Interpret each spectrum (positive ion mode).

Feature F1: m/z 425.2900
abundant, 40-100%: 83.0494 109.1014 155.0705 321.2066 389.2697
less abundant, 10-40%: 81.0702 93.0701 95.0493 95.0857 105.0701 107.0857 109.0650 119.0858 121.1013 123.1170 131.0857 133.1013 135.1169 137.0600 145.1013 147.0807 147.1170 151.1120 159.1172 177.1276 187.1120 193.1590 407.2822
The ion is C24H41O6+. Observed at 608 s.

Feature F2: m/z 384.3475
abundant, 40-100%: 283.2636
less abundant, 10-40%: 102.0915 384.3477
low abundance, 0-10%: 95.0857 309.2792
Tentative composition C23H46NO3+. Observed at 608 s.
Ranked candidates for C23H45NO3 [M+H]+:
- 2-[2-hydroxyethyl(methyl)amino]ethyl (Z)-octadec-9-enoate, CCCCCCCCC=CCCCCCCCC(=O)OCCN(C)CCO: 0.10
- Serinolamide A, CCCCCCCCCCCCCC=CCCC(=O)N(C)C(CO)COC: 0.03
- other: 0.87

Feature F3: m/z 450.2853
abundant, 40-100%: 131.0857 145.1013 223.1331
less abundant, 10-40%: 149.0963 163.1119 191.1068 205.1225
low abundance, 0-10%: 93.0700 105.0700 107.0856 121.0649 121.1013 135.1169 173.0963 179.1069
The ion is C25H40NO6+. Observed at 609 s.

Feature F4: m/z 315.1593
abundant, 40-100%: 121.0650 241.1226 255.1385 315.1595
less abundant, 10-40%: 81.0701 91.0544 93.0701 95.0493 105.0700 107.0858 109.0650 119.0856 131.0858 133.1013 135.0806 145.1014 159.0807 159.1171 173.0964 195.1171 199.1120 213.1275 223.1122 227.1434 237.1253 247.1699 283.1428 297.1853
The ion is C19H23O4+. Observed at 610 s.

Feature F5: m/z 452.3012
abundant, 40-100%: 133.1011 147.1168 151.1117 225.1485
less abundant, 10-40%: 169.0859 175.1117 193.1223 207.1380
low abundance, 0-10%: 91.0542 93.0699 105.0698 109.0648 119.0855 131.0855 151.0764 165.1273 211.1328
C25H42NO6+; most likely C25H38O6 as [M+NH4]+. No structure assigned. Observed at 611 s.

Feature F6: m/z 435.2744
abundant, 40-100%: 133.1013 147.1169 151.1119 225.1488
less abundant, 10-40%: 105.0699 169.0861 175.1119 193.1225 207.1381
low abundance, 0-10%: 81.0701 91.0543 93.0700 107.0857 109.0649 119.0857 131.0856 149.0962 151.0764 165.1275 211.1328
The ion is C25H39O6+. Observed at 613 s.

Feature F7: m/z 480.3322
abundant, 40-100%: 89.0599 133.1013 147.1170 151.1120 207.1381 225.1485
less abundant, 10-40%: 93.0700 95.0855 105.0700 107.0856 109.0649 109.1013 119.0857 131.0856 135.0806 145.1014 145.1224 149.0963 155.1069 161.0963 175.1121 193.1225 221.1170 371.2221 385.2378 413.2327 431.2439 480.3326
The ion is C27H46NO6+. Observed at 613 s.

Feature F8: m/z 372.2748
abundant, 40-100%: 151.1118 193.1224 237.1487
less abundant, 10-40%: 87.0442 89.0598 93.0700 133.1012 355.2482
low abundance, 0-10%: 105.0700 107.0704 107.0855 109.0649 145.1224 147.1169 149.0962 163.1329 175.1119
C20H38NO5+; most likely C20H34O5 as [M+NH4]+. No structure assigned. Observed at 613 s.
Ranked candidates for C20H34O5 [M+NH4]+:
- CCC=CCC1C(=O)CCC1CC(=O)OCCOCCOCCCC (in silico): 0.15
- other: 0.85

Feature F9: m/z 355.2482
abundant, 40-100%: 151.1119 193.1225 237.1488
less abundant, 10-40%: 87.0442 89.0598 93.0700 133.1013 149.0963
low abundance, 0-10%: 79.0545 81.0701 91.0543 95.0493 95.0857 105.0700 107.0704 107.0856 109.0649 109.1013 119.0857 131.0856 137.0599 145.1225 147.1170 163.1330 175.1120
The ion is C20H35O5+. Observed at 614 s.

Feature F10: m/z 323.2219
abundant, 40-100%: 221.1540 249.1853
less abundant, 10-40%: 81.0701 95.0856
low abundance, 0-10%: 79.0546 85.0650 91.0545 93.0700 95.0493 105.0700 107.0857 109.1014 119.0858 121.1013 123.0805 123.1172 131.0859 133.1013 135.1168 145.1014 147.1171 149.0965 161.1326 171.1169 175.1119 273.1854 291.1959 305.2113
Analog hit: Walleminone | C=C1CC(O)C(O)C(C)C(=O)CC2C1CC2(C)C | [M+H-H2O]+ | delta +88.0524 | +C4H8O2. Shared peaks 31, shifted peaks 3. Ion formula C19H31O4+. The scaffold is a hypothesis. Observed at 614 s.

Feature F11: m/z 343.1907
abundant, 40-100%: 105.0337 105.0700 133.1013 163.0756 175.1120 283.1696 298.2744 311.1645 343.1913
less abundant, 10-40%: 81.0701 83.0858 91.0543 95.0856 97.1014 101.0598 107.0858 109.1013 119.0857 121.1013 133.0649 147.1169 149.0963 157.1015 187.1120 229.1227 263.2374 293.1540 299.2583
The ion is C21H27O4+. Observed at 615 s.
Ranked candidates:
- Cinerin ii, CC=CCC1=C(C)C(OC(=O)C2C(C=C(C)C(=O)OC)C2(C)C)CC1=O as [M+H-H2O]+: 0.45
- C=C(C)C1CCC2=CC(OC2=O)C(C(=C)C)c2cc(C)c(o2)C1OC as [M+H]+: 0.19
- C=C(C)C1CCC2=CC(CC(C)=Cc3cc(C)c(o3)C1OC)OC2=O as [M+H]+: 0.05
- COC(=O)C(C)=CC=CC(C)=CC=CC=C(C)C=CC=C(C)C(=O)O as [M+H]+: 0.05
- other: 0.26

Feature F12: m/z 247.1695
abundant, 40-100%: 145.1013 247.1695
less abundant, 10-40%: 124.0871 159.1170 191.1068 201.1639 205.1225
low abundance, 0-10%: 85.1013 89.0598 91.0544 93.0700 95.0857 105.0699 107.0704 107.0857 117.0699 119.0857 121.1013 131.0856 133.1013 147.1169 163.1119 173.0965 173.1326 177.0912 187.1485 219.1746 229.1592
The ion is C16H23O2+. Observed at 615 s.

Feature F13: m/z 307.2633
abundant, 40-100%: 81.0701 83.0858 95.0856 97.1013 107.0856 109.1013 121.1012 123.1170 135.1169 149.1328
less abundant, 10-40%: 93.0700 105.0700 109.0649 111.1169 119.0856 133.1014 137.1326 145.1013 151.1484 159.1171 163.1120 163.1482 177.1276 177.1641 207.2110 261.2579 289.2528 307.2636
The ion is C20H35O2+. Observed at 616 s.

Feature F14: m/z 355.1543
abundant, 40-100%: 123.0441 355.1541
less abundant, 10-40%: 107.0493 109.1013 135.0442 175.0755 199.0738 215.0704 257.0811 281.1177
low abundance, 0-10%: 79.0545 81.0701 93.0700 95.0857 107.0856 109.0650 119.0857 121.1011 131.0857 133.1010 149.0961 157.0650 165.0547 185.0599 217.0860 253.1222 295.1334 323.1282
Tentative composition C21H23O5+. Observed at 617 s.

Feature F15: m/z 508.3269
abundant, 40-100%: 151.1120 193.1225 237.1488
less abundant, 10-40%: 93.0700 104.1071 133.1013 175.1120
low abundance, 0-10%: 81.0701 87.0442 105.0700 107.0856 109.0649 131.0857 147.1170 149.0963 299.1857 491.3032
The ion is C28H46NO7+. Observed at 619 s.

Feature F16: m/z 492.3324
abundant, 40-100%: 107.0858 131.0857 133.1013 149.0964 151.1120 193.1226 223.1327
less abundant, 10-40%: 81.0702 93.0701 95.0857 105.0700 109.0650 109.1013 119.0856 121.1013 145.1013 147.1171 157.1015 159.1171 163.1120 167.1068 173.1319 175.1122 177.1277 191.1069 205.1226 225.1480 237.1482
C28H46NO6+; most likely C28H42O6 as [M+NH4]+. No structure assigned. Observed at 620 s.
Ranked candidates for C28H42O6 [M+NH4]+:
- Ambruticin, CCC1OC(C(C)=CC(C)C=CC2C(C)C2C=CC2OC(CC(=O)O)CC(O)C2O)CC=C1C: 0.10
- other: 0.90

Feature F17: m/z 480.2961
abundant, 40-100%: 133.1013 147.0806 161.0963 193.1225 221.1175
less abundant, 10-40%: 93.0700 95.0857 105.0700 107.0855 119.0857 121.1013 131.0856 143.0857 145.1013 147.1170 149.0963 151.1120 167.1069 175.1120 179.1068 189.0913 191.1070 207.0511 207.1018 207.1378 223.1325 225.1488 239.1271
C26H42NO7+; most likely C26H38O7 as [M+NH4]+. No structure assigned. Observed at 622 s.

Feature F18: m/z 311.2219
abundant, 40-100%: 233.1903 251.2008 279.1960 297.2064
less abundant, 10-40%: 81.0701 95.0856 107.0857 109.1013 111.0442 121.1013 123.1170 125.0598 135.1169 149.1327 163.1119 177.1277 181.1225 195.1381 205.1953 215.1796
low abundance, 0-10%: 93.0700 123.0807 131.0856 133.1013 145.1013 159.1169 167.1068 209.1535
The ion is C18H31O4+. Observed at 622 s.

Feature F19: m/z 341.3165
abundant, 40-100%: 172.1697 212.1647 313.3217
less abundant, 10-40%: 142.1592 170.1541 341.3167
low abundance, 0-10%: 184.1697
C20H41N2O2+; most likely C20H40N2O2 as [M+H]+. No structure assigned. Observed at 623 s.

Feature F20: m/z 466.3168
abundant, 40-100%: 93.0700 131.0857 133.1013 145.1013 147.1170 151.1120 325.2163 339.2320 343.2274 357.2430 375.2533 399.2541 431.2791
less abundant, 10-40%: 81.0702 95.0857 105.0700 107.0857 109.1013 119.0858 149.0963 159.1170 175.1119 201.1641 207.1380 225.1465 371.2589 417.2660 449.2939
C26H44NO6+; most likely C26H40O6 as [M+NH4]+. No structure assigned. Observed at 623 s.

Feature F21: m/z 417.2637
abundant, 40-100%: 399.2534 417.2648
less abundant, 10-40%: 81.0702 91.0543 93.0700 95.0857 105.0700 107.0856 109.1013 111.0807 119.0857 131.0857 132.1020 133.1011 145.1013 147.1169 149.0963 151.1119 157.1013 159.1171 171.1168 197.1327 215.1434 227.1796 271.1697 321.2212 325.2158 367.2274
The ion is C25H37O5+. Observed at 623 s.

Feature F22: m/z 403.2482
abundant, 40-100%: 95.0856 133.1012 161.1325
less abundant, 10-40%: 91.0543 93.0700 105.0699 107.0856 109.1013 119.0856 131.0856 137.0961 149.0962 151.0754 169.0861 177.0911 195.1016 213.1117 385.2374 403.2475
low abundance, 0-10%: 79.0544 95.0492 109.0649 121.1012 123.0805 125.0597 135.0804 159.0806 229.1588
The ion is C24H35O5+. Observed at 624 s.

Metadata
Source given for the study: Ocean Environmental Samples
Mass spectrometer: Q Exactive
Method: Q Exactive
Setting: ocean, CCE P2107 cruise
Dataset: 220420 CCEP2107JA EnvMetabOrbi
